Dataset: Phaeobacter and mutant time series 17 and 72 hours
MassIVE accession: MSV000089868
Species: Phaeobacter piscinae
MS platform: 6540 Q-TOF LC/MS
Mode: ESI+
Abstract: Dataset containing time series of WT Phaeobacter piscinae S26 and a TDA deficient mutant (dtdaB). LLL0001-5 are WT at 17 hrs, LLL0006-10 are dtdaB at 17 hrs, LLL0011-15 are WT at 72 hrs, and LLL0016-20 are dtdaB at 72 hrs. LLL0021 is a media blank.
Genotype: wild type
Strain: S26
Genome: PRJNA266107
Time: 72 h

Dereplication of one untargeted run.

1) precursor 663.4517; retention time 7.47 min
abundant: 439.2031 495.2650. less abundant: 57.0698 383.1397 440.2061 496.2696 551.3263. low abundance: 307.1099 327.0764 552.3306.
Unassigned.

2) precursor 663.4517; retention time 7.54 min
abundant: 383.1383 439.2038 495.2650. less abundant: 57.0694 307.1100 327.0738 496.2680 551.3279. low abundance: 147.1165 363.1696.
No confident match or formula.

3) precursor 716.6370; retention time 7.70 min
abundant: 57.0693 [C4H9+] 71.0853 [C5H11+] 85.0998 95.0850 [C7H11+] 341.3052 [C21H41O3+]. less abundant: 75.0440 [C3H7O2+] 83.0842 97.1009 [C7H13+] 109.1007 [C8H13+] 267.2659.
Ion C42H86NO7+, likely [M+NH4]+ of C42H82O7; structure open. Likely class: Glycerolipids.
Structure candidates for C42H82O7 [M+NH4]+, most likely first: CCCCCCCCCCCCCCCCCC(=O)OCC(COCC(O)CO)OC(=O)CCCCCCCCCCCCCCCCC, p=0.16; CCCCCCCCCCCCCCCCCC(=O)OCC(COC(=O)CCCCCCCCCCCCCCCCC)OCC(O)CO (in silico), p=0.06; CCCCCCCCCCCCCCCCCC(=O)OCC(O)COCC(CO)OC(=O)CCCCCCCCCCCCCCCCC, p=0.05; CC(C)CCCCCCCCCCCCCCC(=O)OCC(O)COCC(O)COC(=O)CCCCCCCCCCCCCCC(C)C, p=0.05; CCCCCCCCCCCCCCCCCC(=O)OCC(O)COCC(O)COC(=O)CCCCCCCCCCCCCCCCC, p=0.04; other, p=0.64

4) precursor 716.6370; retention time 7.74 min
abundant: 57.0694 [C4H9+] 71.0852 [C5H11+] 83.0850 [C6H11+] 85.1004 [C6H13+] 97.1008 [C7H13+] 341.3022 [C21H41O3+]. less abundant: 75.0440 [C3H7O2+] 81.0689 [C6H9+] 85.0265 112.1180.
Ion C42H86NO7+, likely [M+NH4]+ of C42H82O7; structure open. Likely class: Glycerolipids.
Structure candidates for C42H82O7 [M+NH4]+, most likely first: CCCCCCCCCCCCCCCCCC(=O)OCC(COCC(O)CO)OC(=O)CCCCCCCCCCCCCCCCC, p=0.16; CCCCCCCCCCCCCCCCCC(=O)OCC(COC(=O)CCCCCCCCCCCCCCCCC)OCC(O)CO (in silico), p=0.06; CCCCCCCCCCCCCCCCCC(=O)OCC(O)COCC(CO)OC(=O)CCCCCCCCCCCCCCCCC, p=0.05; CC(C)CCCCCCCCCCCCCCC(=O)OCC(O)COCC(O)COC(=O)CCCCCCCCCCCCCCC(C)C, p=0.05; CCCCCCCCCCCCCCCCCC(=O)OCC(O)COCC(O)COC(=O)CCCCCCCCCCCCCCCCC, p=0.04; other, p=0.64

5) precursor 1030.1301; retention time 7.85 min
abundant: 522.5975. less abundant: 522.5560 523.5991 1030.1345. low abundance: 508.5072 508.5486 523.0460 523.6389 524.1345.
Not annotated.

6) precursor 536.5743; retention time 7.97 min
abundant: 284.2938 [C18H38NO+] 536.5753 [C36H74NO+ precursor]. less abundant: 43.0530 55.0538 [C4H7+] 57.0694 [C4H9+] 71.0857 [C5H11+] 85.0998 111.0775. low abundance: 44.0496 [C2H6N+] 74.0595 [C3H8NO+].
Ion C36H74NO+, likely [M+H]+ of C36H73NO; structure open.
Structure candidates for C36H73NO [M+H]+, most likely first: N-octadecyloctadecanamide, CCCCCCCCCCCCCCCCCCNC(=O)CCCCCCCCCCCCCCCCC, p=0.34; N-octadecyloctadecan-1-imine oxide, CCCCCCCCCCCCCCCCCC=[N+]([O-])CCCCCCCCCCCCCCCCCC, p=0.07; 16-methyl-N-(16-methylheptadecyl)heptadecanamide, CC(C)CCCCCCCCCCCCCCCNC(=O)CCCCCCCCCCCCCCC(C)C, p=0.05; CCCCCCCCCCCCCCCCCCN(C=O)CCCCCCCCCCCCCCCCC (in silico), p=0.04; other, p=0.50

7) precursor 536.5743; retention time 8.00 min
abundant: 536.5772 [C36H74NO+ precursor]. less abundant: 43.0529 57.0693 [C4H9+] 71.0856 [C5H11+] 88.0749 [C4H10NO+] 270.3186 284.2941 [C18H38NO+]. low abundance: 85.0998 226.2154 [C14H28NO+] 518.5579.
Ion C36H74NO+, likely [M+H]+ of C36H73NO; structure open.
Structure candidates for C36H73NO [M+H]+, most likely first: N-octadecyloctadecanamide, CCCCCCCCCCCCCCCCCCNC(=O)CCCCCCCCCCCCCCCCC, p=0.34; N-octadecyloctadecan-1-imine oxide, CCCCCCCCCCCCCCCCCC=[N+]([O-])CCCCCCCCCCCCCCCCCC, p=0.07; 16-methyl-N-(16-methylheptadecyl)heptadecanamide, CC(C)CCCCCCCCCCCCCCCNC(=O)CCCCCCCCCCCCCCC(C)C, p=0.05; CCCCCCCCCCCCCCCCCCN(C=O)CCCCCCCCCCCCCCCCC (in silico), p=0.04; other, p=0.50

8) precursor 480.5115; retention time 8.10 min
abundant: 43.0532 [C3H7+] 46.0281 [CH4NO+] 57.0695 [C4H9+] 69.0695 [C5H9+] 256.2621 [C16H34NO+] 380.4241 [C26H54N+ (C6H12O lost)]. less abundant: 60.0434 [C2H6NO+] 71.0843 [C5H11+] 85.0999 97.1012 [C7H13+].
Ion C32H66NO+, likely [M+H]+ of C32H65NO; structure open.
Structure candidates for C32H65NO [M+H]+, most likely first: CCCCCCCCCCCCCCCCN(C=O)CCCCCCCCCCCCCCC (in silico), p=0.16; N-hexadecylhexadecanamide, CCCCCCCCCCCCCCCCNC(=O)CCCCCCCCCCCCCCC, p=0.03; other, p=0.81

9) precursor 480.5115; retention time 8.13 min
abundant: 43.0532 [C3H7+] 46.0283 [CH4NO+] 57.0695 [C4H9+] 71.0848 [C5H11+] 380.4235 [C26H54N+ (C6H12O lost)]. less abundant: 55.0532 [C4H7+] 83.0843 [C6H11+] 84.0799 [C5H10N+] 85.1003 [C6H13+] 256.2621 [C16H34NO+].
Ion C32H66NO+, likely [M+H]+ of C32H65NO; structure open.
Structure candidates for C32H65NO [M+H]+, most likely first: CCCCCCCCCCCCCCCCN(C=O)CCCCCCCCCCCCCCC (in silico), p=0.16; N-hexadecylhexadecanamide, CCCCCCCCCCCCCCCCNC(=O)CCCCCCCCCCCCCCC, p=0.03; other, p=0.81

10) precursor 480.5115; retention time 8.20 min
abundant: 43.0532 [C3H7+] 57.0696 [C4H9+] 71.0853 [C5H11+] 380.4238 [C26H54N+ (C6H12O lost)]. less abundant: 41.0373 83.0851 [C6H11+] 99.0795 [C6H11O+] 256.2669 284.2930 [C18H38NO+ (C14H28 lost)] 480.5174 [C32H66NO+ precursor].
Ion C32H66NO+, likely [M+H]+ of C32H65NO; structure open.
Structure candidates for C32H65NO [M+H]+, most likely first: CCCCCCCCCCCCCCCCN(C=O)CCCCCCCCCCCCCCC (in silico), p=0.16; N-hexadecylhexadecanamide, CCCCCCCCCCCCCCCCNC(=O)CCCCCCCCCCCCCCC, p=0.03; other, p=0.81

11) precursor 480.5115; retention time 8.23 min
abundant: 43.0530 46.0280 [CH4NO+] 55.0537 [C4H7+] 57.0687 [C4H9+] 71.0834 85.1001 [C6H13+] 256.2646 [C16H34NO+] 380.4250 [C26H54N+ (C6H12O lost)]. less abundant: 70.0644 [C4H8N+] 88.0754 [C4H10NO+].
Ion C32H66NO+, likely [M+H]+ of C32H65NO; structure open.
Structure candidates for C32H65NO [M+H]+, most likely first: CCCCCCCCCCCCCCCCN(C=O)CCCCCCCCCCCCCCC (in silico), p=0.16; N-hexadecylhexadecanamide, CCCCCCCCCCCCCCCCNC(=O)CCCCCCCCCCCCCCC, p=0.03; other, p=0.81

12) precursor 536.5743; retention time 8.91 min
abundant: 43.0535 [C3H7+] 46.0283 [CH4NO+] 57.0694 [C4H9+] 71.0847 [C5H11+] 85.1008 [C6H13+] 284.2950 [C18H38NO+] 536.5772 [C36H74NO+ precursor]. less abundant: 55.0537 [C4H7+] 58.0712 93.0675.
Ion formula C36H74NO+; adduct and structure open.

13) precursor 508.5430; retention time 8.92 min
abundant: 43.0532 [C3H7+] 46.0283 [CH4NO+] 57.0695 [C4H9+] 71.0860 [C5H11+] 85.1001 [C6H13+] 284.2930 [C18H38NO+] 508.5462 [C34H70NO+ precursor]. less abundant: 41.0384 [C3H5+] 55.0536 [C4H7+] 256.2612.
Ion C34H70NO+, likely [M+H]+ of C34H69NO; structure open.

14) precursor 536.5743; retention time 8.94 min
abundant: 43.0529 57.0692 [C4H9+] 71.0854 [C5H11+] 85.1003 [C6H13+] 284.2940 [C18H38NO+] 536.5746 [C36H74NO+ precursor]. less abundant: 55.0538 [C4H7+] 56.0504 [C3H6N+] 83.0841 280.3036.
Ion C36H74NO+, likely [M+H]+ of C36H73NO; structure open.
Structure candidates for C36H73NO [M+H]+, most likely first: N-octadecyloctadecanamide, CCCCCCCCCCCCCCCCCCNC(=O)CCCCCCCCCCCCCCCCC, p=0.34; N-octadecyloctadecan-1-imine oxide, CCCCCCCCCCCCCCCCCC=[N+]([O-])CCCCCCCCCCCCCCCCCC, p=0.07; 16-methyl-N-(16-methylheptadecyl)heptadecanamide, CC(C)CCCCCCCCCCCCCCCNC(=O)CCCCCCCCCCCCCCC(C)C, p=0.05; CCCCCCCCCCCCCCCCCCN(C=O)CCCCCCCCCCCCCCCCC (in silico), p=0.04; other, p=0.50

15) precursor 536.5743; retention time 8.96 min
abundant: 43.0532 [C3H7+] 46.0280 [CH4NO+] 57.0693 [C4H9+] 71.0851 [C5H11+] 284.2944 [C18H38NO+] 536.5756 [C36H74NO+ precursor]. less abundant: 55.0535 [C4H7+] 69.0693 [C5H9+] 70.0637 85.0999 [C6H13+].
Ion formula C36H74NO+; adduct and structure open.

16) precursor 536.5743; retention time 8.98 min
abundant: 43.0533 [C3H7+] 46.0280 [CH4NO+] 57.0693 [C4H9+] 71.0850 [C5H11+] 284.2944 [C18H38NO+] 536.5761 [C36H74NO+ precursor]. less abundant: 69.0693 [C5H9+] 70.0649 [C4H8N+] 84.0795 85.1000 [C6H13+].
Ion C36H74NO+, likely [M+H]+ of C36H73NO; structure open.
Structure candidates for C36H73NO [M+H]+, most likely first: N-octadecyloctadecanamide, CCCCCCCCCCCCCCCCCCNC(=O)CCCCCCCCCCCCCCCCC, p=0.34; N-octadecyloctadecan-1-imine oxide, CCCCCCCCCCCCCCCCCC=[N+]([O-])CCCCCCCCCCCCCCCCCC, p=0.07; 16-methyl-N-(16-methylheptadecyl)heptadecanamide, CC(C)CCCCCCCCCCCCCCCNC(=O)CCCCCCCCCCCCCCC(C)C, p=0.05; CCCCCCCCCCCCCCCCCCN(C=O)CCCCCCCCCCCCCCCCC (in silico), p=0.04; other, p=0.50

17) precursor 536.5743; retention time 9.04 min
abundant: 43.0532 [C3H7+] 46.0282 [CH4NO+] 57.0695 [C4H9+] 71.0846 [C5H11+] 284.2936 [C18H38NO+] 536.5764 [C36H74NO+ precursor]. less abundant: 55.0537 [C4H7+] 69.0696 [C5H9+] 70.0644 [C4H8N+] 85.1005 [C6H13+].
Ion formula C36H74NO+; adduct and structure open.

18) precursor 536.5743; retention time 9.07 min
abundant: 43.0531 [C3H7+] 46.0279 [CH4NO+] 57.0692 [C4H9+] 71.0851 [C5H11+] 284.2943 [C18H38NO+] 536.5764 [C36H74NO+ precursor]. less abundant: 83.0845 [C6H11+] 84.0797 [C5H10N+] 85.1001 [C6H13+] 266.2850 [C18H36N+].
Ion C36H74NO+, likely [M+H]+ of C36H73NO; structure open.
Structure candidates for C36H73NO [M+H]+, most likely first: N-octadecyloctadecanamide, CCCCCCCCCCCCCCCCCCNC(=O)CCCCCCCCCCCCCCCCC, p=0.34; N-octadecyloctadecan-1-imine oxide, CCCCCCCCCCCCCCCCCC=[N+]([O-])CCCCCCCCCCCCCCCCCC, p=0.07; 16-methyl-N-(16-methylheptadecyl)heptadecanamide, CC(C)CCCCCCCCCCCCCCCNC(=O)CCCCCCCCCCCCCCC(C)C, p=0.05; CCCCCCCCCCCCCCCCCCN(C=O)CCCCCCCCCCCCCCCCC (in silico), p=0.04; other, p=0.50

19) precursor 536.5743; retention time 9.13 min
abundant: 43.0532 [C3H7+] 46.0280 [CH4NO+] 55.0536 [C4H7+] 57.0694 [C4H9+] 71.0853 [C5H11+] 284.2935 [C18H38NO+] 536.5768 [C36H74NO+ precursor]. less abundant: 60.0439 [C2H6NO+] 70.0642 [C4H8N+] 83.0845 [C6H11+].
Ion C36H74NO+, likely [M+H]+ of C36H73NO; structure open.
Structure candidates for C36H73NO [M+H]+, most likely first: N-octadecyloctadecanamide, CCCCCCCCCCCCCCCCCCNC(=O)CCCCCCCCCCCCCCCCC, p=0.34; N-octadecyloctadecan-1-imine oxide, CCCCCCCCCCCCCCCCCC=[N+]([O-])CCCCCCCCCCCCCCCCCC, p=0.07; 16-methyl-N-(16-methylheptadecyl)heptadecanamide, CC(C)CCCCCCCCCCCCCCCNC(=O)CCCCCCCCCCCCCCC(C)C, p=0.05; CCCCCCCCCCCCCCCCCCN(C=O)CCCCCCCCCCCCCCCCC (in silico), p=0.04; other, p=0.50

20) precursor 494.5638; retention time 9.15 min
abundant: 57.0696 [C4H9+] 494.5673 [C34H72N+ precursor]. less abundant: 43.0533 [C3H7+] 84.0797 242.2834 [C16H36N+]. low abundance: 425.0565.
Ion formula C34H72N+; adduct and structure open. Likely class: Organonitrogen compounds.

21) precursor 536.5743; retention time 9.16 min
abundant: 43.0532 [C3H7+] 46.0280 [CH4NO+] 57.0693 [C4H9+] 71.0846 [C5H11+] 284.2939 [C18H38NO+] 536.5762 [C36H74NO+ precursor]. less abundant: 55.0536 [C4H7+] 69.0695 [C5H9+] 84.0796 [C5H10N+] 85.0999.
Ion C36H74NO+, likely [M+H]+ of C36H73NO; structure open.
Structure candidates for C36H73NO [M+H]+, most likely first: N-octadecyloctadecanamide, CCCCCCCCCCCCCCCCCCNC(=O)CCCCCCCCCCCCCCCCC, p=0.34; N-octadecyloctadecan-1-imine oxide, CCCCCCCCCCCCCCCCCC=[N+]([O-])CCCCCCCCCCCCCCCCCC, p=0.07; 16-methyl-N-(16-methylheptadecyl)heptadecanamide, CC(C)CCCCCCCCCCCCCCCNC(=O)CCCCCCCCCCCCCCC(C)C, p=0.05; CCCCCCCCCCCCCCCCCCN(C=O)CCCCCCCCCCCCCCCCC (in silico), p=0.04; other, p=0.50

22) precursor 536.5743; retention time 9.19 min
abundant: 43.0532 [C3H7+] 46.0281 [CH4NO+] 57.0693 [C4H9+] 71.0856 [C5H11+] 284.2942 [C18H38NO+] 536.5775 [C36H74NO+ precursor]. less abundant: 55.0536 [C4H7+] 69.0694 [C5H9+] 83.0847 [C6H11+] 85.0999 [C6H13+].
Ion C36H74NO+, likely [M+H]+ of C36H73NO; structure open.
Structure candidates for C36H73NO [M+H]+, most likely first: N-octadecyloctadecanamide, CCCCCCCCCCCCCCCCCCNC(=O)CCCCCCCCCCCCCCCCC, p=0.34; N-octadecyloctadecan-1-imine oxide, CCCCCCCCCCCCCCCCCC=[N+]([O-])CCCCCCCCCCCCCCCCCC, p=0.07; 16-methyl-N-(16-methylheptadecyl)heptadecanamide, CC(C)CCCCCCCCCCCCCCCNC(=O)CCCCCCCCCCCCCCC(C)C, p=0.05; CCCCCCCCCCCCCCCCCCN(C=O)CCCCCCCCCCCCCCCCC (in silico), p=0.04; other, p=0.50

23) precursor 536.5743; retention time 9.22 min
abundant: 43.0532 [C3H7+] 57.0694 [C4H9+] 71.0852 [C5H11+] 284.2947 [C18H38NO+] 536.5756 [C36H74NO+ precursor]. less abundant: 44.0491 [C2H6N+] 46.0281 [CH4NO+] 83.0837 84.0804 [C5H10N+] 85.1000 [C6H13+].
Ion formula C36H74NO+; adduct and structure open.

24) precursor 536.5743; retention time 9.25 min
abundant: 43.0532 [C3H7+] 46.0280 [CH4NO+] 57.0695 [C4H9+] 71.0845 [C5H11+] 85.1007 [C6H13+] 284.2941 [C18H38NO+] 536.5750 [C36H74NO+ precursor]. less abundant: 55.0536 [C4H7+] 69.0688 [C5H9+] 97.1008 [C7H13+].
Ion C36H74NO+, likely [M+H]+ of C36H73NO; structure open.
Structure candidates for C36H73NO [M+H]+, most likely first: N-octadecyloctadecanamide, CCCCCCCCCCCCCCCCCCNC(=O)CCCCCCCCCCCCCCCCC, p=0.34; N-octadecyloctadecan-1-imine oxide, CCCCCCCCCCCCCCCCCC=[N+]([O-])CCCCCCCCCCCCCCCCCC, p=0.07; 16-methyl-N-(16-methylheptadecyl)heptadecanamide, CC(C)CCCCCCCCCCCCCCCNC(=O)CCCCCCCCCCCCCCC(C)C, p=0.05; CCCCCCCCCCCCCCCCCCN(C=O)CCCCCCCCCCCCCCCCC (in silico), p=0.04; other, p=0.50

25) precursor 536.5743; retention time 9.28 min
abundant: 43.0531 [C3H7+] 46.0280 [CH4NO+] 57.0694 [C4H9+] 71.0850 [C5H11+] 284.2936 [C18H38NO+] 536.5763 [C36H74NO+ precursor]. less abundant: 60.0441 [C2H6NO+] 69.0695 [C5H9+] 83.0843 [C6H11+] 85.1004 [C6H13+].
Ion C36H74NO+, likely [M+H]+ of C36H73NO; structure open.
Structure candidates for C36H73NO [M+H]+, most likely first: N-octadecyloctadecanamide, CCCCCCCCCCCCCCCCCCNC(=O)CCCCCCCCCCCCCCCCC, p=0.34; N-octadecyloctadecan-1-imine oxide, CCCCCCCCCCCCCCCCCC=[N+]([O-])CCCCCCCCCCCCCCCCCC, p=0.07; 16-methyl-N-(16-methylheptadecyl)heptadecanamide, CC(C)CCCCCCCCCCCCCCCNC(=O)CCCCCCCCCCCCCCC(C)C, p=0.05; CCCCCCCCCCCCCCCCCCN(C=O)CCCCCCCCCCCCCCCCC (in silico), p=0.04; other, p=0.50

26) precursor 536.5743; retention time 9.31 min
abundant: 43.0532 [C3H7+] 46.0283 [CH4NO+] 57.0694 [C4H9+] 71.0845 [C5H11+] 284.2934 [C18H38NO+] 536.5735 [C36H74NO+ precursor]. less abundant: 44.0482 55.0537 [C4H7+] 70.0643 [C4H8N+] 85.1000 [C6H13+].
Ion C36H74NO+, likely [M+H]+ of C36H73NO; structure open.
Structure candidates for C36H73NO [M+H]+, most likely first: N-octadecyloctadecanamide, CCCCCCCCCCCCCCCCCCNC(=O)CCCCCCCCCCCCCCCCC, p=0.34; N-octadecyloctadecan-1-imine oxide, CCCCCCCCCCCCCCCCCC=[N+]([O-])CCCCCCCCCCCCCCCCCC, p=0.07; 16-methyl-N-(16-methylheptadecyl)heptadecanamide, CC(C)CCCCCCCCCCCCCCCNC(=O)CCCCCCCCCCCCCCC(C)C, p=0.05; CCCCCCCCCCCCCCCCCCN(C=O)CCCCCCCCCCCCCCCCC (in silico), p=0.04; other, p=0.50

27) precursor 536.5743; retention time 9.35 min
abundant: 43.0532 [C3H7+] 57.0694 [C4H9+] 284.2939 [C18H38NO+] 536.5778 [C36H74NO+ precursor]. less abundant: 46.0279 [CH4NO+] 60.0440 [C2H6NO+] 69.0696 [C5H9+] 71.0852 [C5H11+] 83.0851 [C6H11+] 85.1000 [C6H13+].
Ion formula C36H74NO+; adduct and structure open.

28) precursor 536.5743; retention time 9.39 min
abundant: 43.0532 [C3H7+] 46.0282 [CH4NO+] 57.0693 [C4H9+] 71.0854 [C5H11+] 284.2936 [C18H38NO+] 536.5738 [C36H74NO+ precursor]. less abundant: 60.0432 [C2H6NO+] 70.0651 [C4H8N+] 85.1004 [C6H13+] 266.2835 [C18H36N+].
Ion formula C36H74NO+; adduct and structure open.

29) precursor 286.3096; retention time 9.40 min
abundant: 43.0532 [C3H7+] 57.0695 [C4H9+] 71.0848 [C5H11+]. less abundant: 41.0384 [C3H5+] 55.0535 [C4H7+] 85.1003 [C6H13+] 286.3125 [C18H40NO+ precursor]. low abundance: 69.0696 107.9638 215.1316.
Ion formula C18H40NO+; adduct and structure open.

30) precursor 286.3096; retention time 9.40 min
abundant: 41.0375 [C3H5+] 43.0531 [C3H7+] 57.0691 [C4H9+]. less abundant: 55.0537 [C4H7+] 71.0858 [C5H11+].
Ion formula C18H40NO+; adduct and structure open.
